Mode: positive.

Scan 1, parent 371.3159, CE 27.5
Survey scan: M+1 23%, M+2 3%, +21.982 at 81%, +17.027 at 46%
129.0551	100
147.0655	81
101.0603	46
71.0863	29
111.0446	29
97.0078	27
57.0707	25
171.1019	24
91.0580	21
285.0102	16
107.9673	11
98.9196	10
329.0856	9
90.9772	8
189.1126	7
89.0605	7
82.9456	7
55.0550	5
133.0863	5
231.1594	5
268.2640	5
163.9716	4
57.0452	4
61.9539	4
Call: Formula C22H42O4, ion [M+H]+. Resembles Di(2-ethylhexyl) adipate (CCCCC(CC)COC(=O)CCCCC(=O)OCC(CC)CCCC) but not peak for peak; possibly an isomer. Elutes at 12.3 min.
Peaks:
  55.0550 C4H7+
  57.0707 C4H9+
  71.0863 C5H11+
  101.0603 C5H9O2+
  111.0446 C6H7O2+
  129.0551 C6H9O3+
  147.0655 C6H11O4+

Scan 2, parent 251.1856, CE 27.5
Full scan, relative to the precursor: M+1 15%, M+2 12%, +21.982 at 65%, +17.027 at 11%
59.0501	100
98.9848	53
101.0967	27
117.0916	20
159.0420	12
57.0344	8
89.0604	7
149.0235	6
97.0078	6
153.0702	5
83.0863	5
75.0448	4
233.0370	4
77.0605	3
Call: Ion C12H27O5+, likely [M+H]+ of C12H26O5; structure open. Likely class: Organooxygen compounds. Elutes at 12.3 min.
Peaks:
  57.0344 C3H5O+
  59.0501 C3H7O+
  83.0863 C6H11+
  89.0604 C4H9O2+
  101.0967 C6H13O+
  117.0916 C6H13O2+
Structure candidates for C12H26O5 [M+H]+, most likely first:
  Tetrapropylene glycol, CC(O)COC(C)COC(C)COC(C)CO 0.31
  1-[2-[2-(2-hydroxypropoxy)propoxy]propoxy]propan-2-ol, CC(O)COCC(C)OCC(C)OCC(C)O 0.06
  3-[3-[3-(3-hydroxypropoxy)propoxy]propoxy]propan-1-ol, OCCCOCCCOCCCOCCCO 0.05
  CC(O)COC(C)COCC(C)OCC(C)O 0.03
  not listed 0.55

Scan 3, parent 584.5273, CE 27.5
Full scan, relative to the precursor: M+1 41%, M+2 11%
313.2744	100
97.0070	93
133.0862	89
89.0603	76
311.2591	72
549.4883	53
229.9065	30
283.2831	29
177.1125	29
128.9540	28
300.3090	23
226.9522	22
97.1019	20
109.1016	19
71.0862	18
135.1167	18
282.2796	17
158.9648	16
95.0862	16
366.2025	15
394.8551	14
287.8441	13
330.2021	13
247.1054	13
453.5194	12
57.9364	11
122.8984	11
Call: [M+NH4]+ of DG 16:0_16:1, C35H66O5 (rule-based lipid annotation). Elutes at 12.3 min.
Peaks:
  71.0862 C5H11+
  95.0862 C7H11+
  97.1019 C7H13+
  109.1016 C8H13+
  135.1167 C10H15+
  282.2796 C18H36NO+
  311.2591 C19H35O3+
  313.2744 C19H37O3+
  549.4883 C35H65O4+

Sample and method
Organism: Homo sapiens
Mass spectrometer: Thermo Q Exactive Orbitrap
This injection: method: hexane phase; reversed phase C18; positive mode; time: day 19; extract: hexane phase; strain: TERT-hWA; treatment: adipogenic differentiation cocktail; material: Adipocyte spheroids
Title: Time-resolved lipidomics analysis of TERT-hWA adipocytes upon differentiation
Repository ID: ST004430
